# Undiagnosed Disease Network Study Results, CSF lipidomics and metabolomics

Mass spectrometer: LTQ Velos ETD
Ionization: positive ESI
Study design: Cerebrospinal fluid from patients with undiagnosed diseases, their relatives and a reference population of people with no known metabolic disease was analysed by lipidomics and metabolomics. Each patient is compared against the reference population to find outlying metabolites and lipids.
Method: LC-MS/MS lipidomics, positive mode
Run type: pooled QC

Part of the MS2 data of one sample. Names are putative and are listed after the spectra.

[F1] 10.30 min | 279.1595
93.9765; 133 / 112.9228; 170 / 137.0964; 230 / 149.0236; 9999 C8H5O3+ / 239.0739; 152 / 261.1511; 203
267.9911; 169 / 268.0090; 139 / 279.1573; 1019 C16H23O4+ precursor
[F2] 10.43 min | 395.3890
95.0855; 4074 C7H11+ / 97.1012; 5307 C7H13+ / 107.0856; 351 / 109.1013; 9999 C8H13+ / 111.1169; 6039 C8H15+ / 121.1014; 597 C9H13+
123.1171; 7143 C9H15+ / 125.1327; 2320 C9H17+ / 127.1121; 1658 C8H15O+ / 135.1171; 835 C10H15+ / 137.1329; 4958 C10H17+ / 139.1485; 620 C10H19+
149.1328; 2263 C11H17+ / 151.1485; 6464 C11H19+ / 163.1486; 814 C12H19+ / 165.1642; 2420 C12H21+ / 167.1435; 373 / 177.1644; 973 C13H21+
179.1800; 1065 C13H23+ / 191.1799; 2436 C14H23+ / 193.1956; 1374 C14H25+ / 205.1955; 473 C15H25+ / 207.2114; 370 / 219.2111; 384
221.2271; 293 / 233.2271; 1100 / 235.2428; 533 C17H31+ / 395.3889; 1070 C26H51O2+ precursor
[F3] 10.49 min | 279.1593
101.0079; 145 / 104.0917; 163 / 109.0475; 173 / 109.1014; 276 / 149.0236; 9999 C8H5O3+ / 172.9845; 190
207.8572; 161 / 268.7969; 270 / 271.9018; 171 / 279.1574; 1276 C16H23O4+ precursor
[F4] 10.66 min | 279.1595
92.0877; 188 / 96.9343; 175 / 149.0237; 9999 C8H5O3+ / 261.1106; 173 / 261.1830; 231 / 266.8735; 175
279.1572; 1258 C16H23O4+ precursor
[F5] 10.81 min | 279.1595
96.0976; 143 / 109.1016; 168 / 123.0806; 327 / 149.0236; 9999 C8H5O3+ / 180.7832; 174 / 241.9331; 198
251.1879; 165 / 261.1473; 288 / 261.2210; 242 / 279.1566; 1116 C16H23O4+ precursor
[F6] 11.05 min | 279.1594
110.9124; 170 / 137.0971; 232 / 149.0237; 9999 C8H5O3+ / 185.1257; 134 / 191.1037; 221 / 206.1778; 155
231.0160; 150 / 246.8287; 139 / 256.3178; 144 / 267.0585; 134 / 279.1574; 1422 C16H23O4+ precursor
[F7] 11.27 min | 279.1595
106.9602; 140 / 109.1016; 258 / 121.1017; 194 / 149.0237; 9999 C8H5O3+ / 158.9230; 174 / 261.1475; 278
279.1575; 1359 C16H23O4+ precursor
[F8] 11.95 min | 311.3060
95.0855; 250 / 97.1012; 417 C7H13+ / 109.1015; 244 / 111.1169; 185 / 123.1173; 111 / 239.2377; 119
268.3007; 9999 C18H38N+ / 294.2795; 455 C19H36NO+ / 311.3069; 4870 C19H39N2O+ precursor
[F9] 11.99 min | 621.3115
121.1014; 166 / 147.1174; 306 C11H15+ / 159.0809; 539 C11H11O+ / 193.0419; 431 / 197.1332; 157 / 205.0420; 136
213.1645; 546 C16H21+ / 215.1438; 1576 C15H19O+ / 223.0526; 2065 C11H12O3P+ / 231.0788; 176 / 241.0632; 207 C11H14O4P+ / 241.1957; 274 C18H25+
243.1752; 551 C17H23O+ / 244.9982; 206 C5H11O7P2+ / 271.2066; 2868 C19H27O+ / 279.1151; 2734 C15H20O3P+ / 281.1312; 151 / 295.1106; 171
297.1258; 252 C15H22O4P+ / 321.0300; 186 / 335.1780; 1900 C19H28O3P+ / 377.0926; 465 C15H23O7P2+ / 397.0611; 363 C17H19O7P2+ / 433.1551; 2697 C19H31O7P2+
453.1238; 2378 C21H27O7P2+ / 509.1864; 5029 C25H35O7P2+ / 565.2489; 588 C29H43O7P2+ / 621.3124; 9999 C33H51O7P2+ precursor
[F10] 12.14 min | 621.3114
121.1012; 155 / 147.1171; 328 C11H15+ / 159.0809; 529 C11H11O+ / 193.0417; 389 / 197.1325; 149 / 205.0420; 140
213.1643; 712 C16H21+ / 215.1436; 1759 C15H19O+ / 223.0525; 2300 C11H12O3P+ / 231.0784; 257 C10H16O4P+ / 241.0633; 225 / 241.1954; 279 C18H25+
243.1750; 503 C17H23O+ / 244.9980; 234 / 271.2063; 3154 C19H27O+ / 279.1149; 3305 C15H20O3P+ / 281.1302; 149 / 295.1105; 138
297.1253; 257 C15H22O4P+ / 321.0296; 167 / 335.1777; 2043 C19H28O3P+ / 377.0926; 381 C15H23O7P2+ / 397.0615; 406 C17H19O7P2+ / 433.1547; 2529 C19H31O7P2+
453.1235; 2822 C21H27O7P2+ / 509.1859; 5869 C25H35O7P2+ / 565.2485; 660 C29H43O7P2+ / 621.3120; 9999 C33H51O7P2+ precursor
[F11] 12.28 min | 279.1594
103.9454; 137 / 106.9764; 168 / 113.9221; 158 / 145.1264; 153 / 149.0237; 9999 C8H5O3+ / 152.1239; 146
230.2000; 155 / 279.1576; 1041 C16H23O4+ precursor
[F12] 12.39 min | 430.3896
98.0962; 229 / 116.1071; 213 / 131.0930; 87 / 156.1386; 1383 C9H18NO+ / 174.1493; 8027 C9H20NO2+ / 192.1602; 131
297.2792; 7387 C19H37O2+ / 311.2953; 402 C20H39O2+ / 412.3792; 509 C25H50NO3+ / 430.3898; 9999 C25H52NO4+ precursor
[F13] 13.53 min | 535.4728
93.0699; 521 C7H9+ / 95.0856; 3042 C7H11+ / 97.0650; 106 / 97.1012; 1588 C7H13+ / 99.0805; 126 / 107.0857; 573 C8H11+
109.1014; 3230 C8H13+ / 111.0809; 288 C7H11O+ / 111.1170; 942 C8H15+ / 113.0962; 94 / 121.1015; 2441 C9H13+ / 123.1172; 1526 C9H15+
125.0967; 110 / 125.1327; 173 C9H17+ / 127.1118; 88 / 135.1172; 1954 C10H15+ / 137.1331; 432 C10H17+ / 139.1120; 140 C9H15O+
149.1328; 689 C11H17+ / 151.1484; 172 C11H19+ / 153.1277; 166 C10H17O+ / 163.1483; 53 / 165.1646; 141 C12H21+ / 191.1799; 1222 C14H23+
209.1906; 2334 C14H25O+ / 235.2420; 249 C17H31+ / 253.2532; 1006 C17H33O+ / 535.4738; 9999 C34H63O4+ precursor
[F14] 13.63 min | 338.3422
95.0858; 1047 C7H11+ / 97.1014; 1589 C7H13+ / 100.0759; 681 C5H10NO+ / 109.1016; 950 C8H13+ / 111.0809; 520 C7H11O+ / 111.1172; 1090 C8H15+
114.0918; 1224 C6H12NO+ / 121.1017; 848 C9H13+ / 123.1174; 679 C9H15+ / 125.0966; 590 C8H13O+ / 128.1076; 1153 C7H14NO+ / 135.1175; 1348 C10H15+
139.1125; 574 C9H15O+ / 142.1233; 856 C8H16NO+ / 149.1332; 1224 C11H17+ / 153.1281; 509 C10H17O+ / 156.1391; 720 C9H18NO+ / 163.1490; 896 C12H19+
170.1548; 608 C10H20NO+ / 177.1647; 616 C13H21+ / 184.1705; 574 C11H22NO+ / 198.1862; 543 C12H24NO+ / 212.2020; 507 C13H26NO+ / 303.3062; 3603 C22H39+
304.3096; 506 / 321.3169; 3459 C22H41O+ / 322.3203; 497 / 338.3432; 9999 C22H44NO+ precursor
[F15] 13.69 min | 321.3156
95.0856; 867 C7H11+ / 97.0648; 138 C6H9O+ / 97.1012; 1071 C7H13+ / 107.0857; 117 C8H11+ / 109.1014; 787 C8H13+ / 111.0807; 219 C7H11O+
111.1170; 786 C8H15+ / 121.1015; 395 C9H13+ / 123.1172; 566 C9H15+ / 125.0964; 147 C8H13O+ / 125.1327; 263 C9H17+ / 135.1173; 573 C10H15+
137.1329; 321 C10H17+ / 139.1124; 103 C9H15O+ / 149.1329; 443 C11H17+ / 151.1485; 186 C11H19+ / 163.1486; 271 C12H19+ / 165.1646; 102 C12H21+
177.1644; 195 C13H21+ / 191.1801; 120 C14H23+ / 207.2114; 91 C15H27+ / 219.2118; 100 C16H27+ / 221.2271; 97 C16H29+ / 233.2270; 116 C17H29+
247.2427; 113 C18H31+ / 251.2380; 85 C17H31O+ / 303.3056; 2071 C22H39+ / 321.3161; 9999 C22H41O+ precursor
[F16] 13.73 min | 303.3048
93.0699; 224 C7H9+ / 95.0855; 533 C7H11+ / 97.1012; 148 C7H13+ / 107.0856; 358 C8H11+ / 109.1014; 440 C8H13+ / 111.1170; 94 C8H15+
121.1014; 962 C9H13+ / 123.1171; 331 C9H15+ / 135.1172; 1474 C10H15+ / 137.1330; 171 C10H17+ / 149.1329; 1146 C11H17+ / 151.1485; 127 C11H19+
163.1486; 752 C12H19+ / 165.1642; 69 C12H21+ / 177.1643; 464 C13H21+ / 179.1801; 65 C13H23+ / 191.1800; 352 C14H23+ / 193.1956; 72 C14H25+
205.1958; 272 C15H25+ / 207.2114; 105 C15H27+ / 219.2115; 259 C16H27+ / 221.2272; 174 C16H29+ / 233.2271; 265 C17H29+ / 235.2428; 65 C17H31+
247.2429; 291 C18H31+ / 261.2583; 158 C19H33+ / 303.3054; 9999 C22H39+ precursor
[F17] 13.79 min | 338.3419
95.0855; 1031 / 97.1012; 1706 C7H13+ / 100.0757; 668 / 109.1013; 997 C8H13+ / 111.0806; 546 / 111.1170; 1198 C8H15+
114.0915; 1230 C6H12NO+ / 121.1014; 793 C9H13+ / 123.1171; 629 C9H15+ / 125.0964; 556 / 125.1327; 488 C9H17+ / 128.1073; 1048 C7H14NO+
135.1172; 1356 C10H15+ / 139.1120; 576 C9H15O+ / 142.1230; 754 C8H16NO+ / 149.1329; 1185 C11H17+ / 153.1278; 464 C10H17O+ / 156.1387; 640 C9H18NO+
163.1485; 848 C12H19+ / 170.1545; 544 C10H20NO+ / 177.1644; 563 C13H21+ / 184.1701; 538 C11H22NO+ / 198.1857; 493 C12H24NO+ / 212.2015; 459 C13H26NO+
226.2174; 496 C14H28NO+ / 303.3055; 3459 C22H39+ / 321.3162; 3601 C22H41O+ / 338.3426; 9999 C22H44NO+ precursor
[F18] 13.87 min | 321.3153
95.0854; 874 C7H11+ / 97.0647; 144 C6H9O+ / 97.1011; 1031 C7H13+ / 107.0856; 114 C8H11+ / 109.1013; 873 C8H13+ / 111.0804; 181 C7H11O+
111.1169; 737 C8H15+ / 121.1014; 426 C9H13+ / 123.1171; 587 C9H15+ / 125.0962; 104 C8H13O+ / 125.1327; 265 C9H17+ / 135.1171; 525 C10H15+
137.1328; 294 C10H17+ / 139.1125; 107 C9H15O+ / 149.1327; 458 C11H17+ / 151.1487; 171 C11H19+ / 163.1483; 229 C12H19+ / 165.1641; 83 C12H21+
177.1643; 154 C13H21+ / 191.1795; 119 C14H23+ / 205.1952; 106 C15H25+ / 207.2108; 98 C15H27+ / 219.2111; 84 C16H27+ / 221.2262; 79 C16H29+
233.2267; 101 C17H29+ / 247.2420; 119 C18H31+ / 303.3053; 2002 C22H39+ / 321.3159; 9999 C22H41O+ precursor
[F19] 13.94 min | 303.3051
93.0698; 153 C7H9+ / 95.0854; 519 C7H11+ / 97.1010; 122 C7H13+ / 107.0857; 355 C8H11+ / 109.1013; 458 C8H13+ / 111.1166; 68 C8H15+
121.1012; 921 C9H13+ / 123.1168; 306 C9H15+ / 135.1171; 1427 C10H15+ / 137.1330; 114 C10H17+ / 149.1327; 1117 C11H17+ / 151.1479; 77 C11H19+
163.1483; 758 C12H19+ / 177.1641; 484 C13H21+ / 179.1793; 63 C13H23+ / 191.1799; 302 C14H23+ / 205.1953; 303 C15H25+ / 219.2113; 229 C16H27+
220.9710; 257 / 221.2252; 73 / 233.2274; 209 C17H29+ / 247.2429; 260 C18H31+ / 261.2574; 139 C19H33+ / 265.1594; 52
303.3051; 9999 C22H39+ precursor
[F20] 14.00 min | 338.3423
95.0855; 1000 / 97.1012; 1771 C7H13+ / 100.0757; 598 / 109.1014; 1031 C8H13+ / 111.0807; 512 / 111.1170; 1232 C8H15+
114.0915; 1071 C6H12NO+ / 121.1014; 898 C9H13+ / 123.1170; 687 C9H15+ / 125.0964; 529 / 128.1073; 993 C7H14NO+ / 135.1172; 1319 C10H15+
139.1122; 596 C9H15O+ / 142.1230; 851 C8H16NO+ / 149.1329; 1109 C11H17+ / 153.1277; 437 C10H17O+ / 156.1387; 553 C9H18NO+ / 163.1486; 729 C12H19+
170.1544; 626 C10H20NO+ / 177.1643; 584 C13H21+ / 184.1703; 502 C11H22NO+ / 198.1856; 459 C12H24NO+ / 212.2015; 467 C13H26NO+ / 226.2174; 485 C14H28NO+
268.2639; 438 C17H34NO+ / 303.3055; 3447 C22H39+ / 321.3162; 3584 C22H41O+ / 338.3425; 9999 C22H44NO+ precursor

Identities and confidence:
F1 (279.1595): Ion C16H23O4+, likely [M+H]+ of C16H22O4; structure open.
Candidates for C16H22O4 [M+H]+, with the chance of each: 0.30 Dibutyl phthalate, CCCCOC(=O)c1ccccc1C(=O)OCCCC | 0.05 Diisobutyl phthalate, CC(C)COC(=O)c1ccccc1C(=O)OCC(C)C | 0.05 Octyl hydrogen phthalate, CCCCCCCCOC(=O)c1ccccc1C(=O)O | 0.60 none of these
F2 (395.3890): Ion C26H51O2+, likely [M+H]+ of C26H50O2; structure open.
F3 (279.1593): Ion C16H23O4+, likely [M+H]+ of C16H22O4; structure open.
Candidates for C16H22O4 [M+H]+, with the chance of each: 0.37 Dibutyl phthalate, CCCCOC(=O)c1ccccc1C(=O)OCCCC | 0.07 Diisobutyl phthalate, CC(C)COC(=O)c1ccccc1C(=O)OCC(C)C | 0.05 Octyl hydrogen phthalate, CCCCCCCCOC(=O)c1ccccc1C(=O)O | 0.51 none of these
F4 (279.1595): Ion C16H23O4+, likely [M+H]+ of C16H22O4; structure open.
Candidates for C16H22O4 [M+H]+, with the chance of each: 0.30 Diisobutyl phthalate, CC(C)COC(=O)c1ccccc1C(=O)OCC(C)C | 0.07 Dibutyl phthalate, CCCCOC(=O)c1ccccc1C(=O)OCCCC | 0.07 Octyl hydrogen phthalate, CCCCCCCCOC(=O)c1ccccc1C(=O)O | 0.56 none of these
F5 (279.1595): Ion C16H23O4+, likely [M+H]+ of C16H22O4; structure open.
Candidates for C16H22O4 [M+H]+, with the chance of each: 0.30 Dibutyl phthalate, CCCCOC(=O)c1ccccc1C(=O)OCCCC | 0.12 MEHP, CCCCC(CC)COC(=O)c1ccccc1C(=O)O | 0.07 Octyl hydrogen phthalate, CCCCCCCCOC(=O)c1ccccc1C(=O)O | 0.07 Diisobutyl phthalate, CC(C)COC(=O)c1ccccc1C(=O)OCC(C)C | 0.44 none of these
F6 (279.1594): Ion C16H23O4+, likely [M+H]+ of C16H22O4; structure open. Class: Benzene and substituted derivatives.
Candidates for C16H22O4 [M+H]+, with the chance of each: 0.37 Dibutyl phthalate, CCCCOC(=O)c1ccccc1C(=O)OCCCC | 0.06 Diisobutyl phthalate, CC(C)COC(=O)c1ccccc1C(=O)OCC(C)C | 0.06 Octyl hydrogen phthalate, CCCCCCCCOC(=O)c1ccccc1C(=O)O | 0.51 none of these
F7 (279.1595): Ion C16H23O4+, likely [M+H]+ of C16H22O4; structure open.
Candidates for C16H22O4 [M+H]+, with the chance of each: 0.37 Dibutyl phthalate, CCCCOC(=O)c1ccccc1C(=O)OCCCC | 0.05 Octyl hydrogen phthalate, CCCCCCCCOC(=O)c1ccccc1C(=O)O | 0.05 Diisobutyl phthalate, CC(C)COC(=O)c1ccccc1C(=O)OCC(C)C | 0.53 none of these
F8 (311.3060): Ion C19H39N2O+, likely [M+H]+ of C19H38N2O; structure open.
Candidates for C19H38N2O [M+H]+, with the chance of each: 0.44 [(Z)-octadec-9-enyl]urea, CCCCCCCCC=CCCCCCCCCNC(N)=O | 0.56 none of these
F9 (621.3115): Ion C33H51O7P2+, likely [M+H]+ of C33H50O7P2; structure open. Class: Benzene and substituted derivatives.
Candidates for C33H50O7P2 [M+H]+, with the chance of each: 0.30 CC(C)(C)c1ccc(OP2OCC3(CO2)COP(=O)(Oc2ccc(C(C)(C)C)cc2C(C)(C)C)OC3)c(C(C)(C)C)c1 | 0.04 CC(C)(C)c1ccc(OP2(=O)OCC3(CO2)COP(=O)(c2ccc(C(C)(C)C)cc2C(C)(C)C)OC3)c(C(C)(C)C)c1 (in silico) | 0.66 none of these
F10 (621.3114): Ion C33H51O7P2+, likely [M+H]+ of C33H50O7P2; structure open.
Candidates for C33H50O7P2 [M+H]+, with the chance of each: 0.30 CC(C)(C)c1ccc(OP2OCC3(CO2)COP(=O)(Oc2ccc(C(C)(C)C)cc2C(C)(C)C)OC3)c(C(C)(C)C)c1 | 0.04 CC(C)(C)c1ccc(OP2(=O)OCC3(CO2)COP(=O)(c2ccc(C(C)(C)C)cc2C(C)(C)C)OC3)c(C(C)(C)C)c1 (in silico) | 0.66 none of these
F11 (279.1594): Ion C16H23O4+, likely [M+H]+ of C16H22O4; structure open.
Candidates for C16H22O4 [M+H]+, with the chance of each: 0.30 Diisobutyl phthalate, CC(C)COC(=O)c1ccccc1C(=O)OCC(C)C | 0.07 Dibutyl phthalate, CCCCOC(=O)c1ccccc1C(=O)OCCCC | 0.06 Octyl hydrogen phthalate, CCCCCCCCOC(=O)c1ccccc1C(=O)O | 0.57 none of these
F12 (430.3896): Ion C25H52NO4+, likely [M+H]+ of C25H51NO4; structure open.
Candidates for C25H51NO4 [M+H]+, with the chance of each: 0.17 CCCCCCCCCCCCCCCC(=O)OC(C)CN(CC(C)O)CC(C)O (in silico) | 0.83 none of these
F13 (535.4728): The ion is C34H63O4+.
F14 (338.3422): The ion is C22H44NO+.
F15 (321.3156): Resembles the [M+H-H2O]+ spectrum of Lactobacillic acid (CCCCCCC1CC1CCCCCCCCCC(=O)O, m/z 279.2682); the precursor differs by +C3H6. That gives C22H41O+. Co-elutes with F14, which gives this ion as a fragment: possibly formed in the source.
F16 (303.3048): The ion is C22H39+. May be an in-source fragment.
F17 (338.3419): C22H43NO, seen as [M+H]+: FA 22:1 amide. Double-bond position and branching are not determined.
F18 (321.3153): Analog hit: Lactobacillic acid | CCCCCCC1CC1CCCCCCCCCC(=O)O | [M+H-H2O]+ | delta +42.0470 | +C3H6. That gives C22H41O+.
F19 (303.3051): The ion is C22H39+. May be an in-source fragment.
F20 (338.3423): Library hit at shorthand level: FA 22:1 amide | C22H43NO | [M+H]+. The chain is known only by its carbons and double bonds.
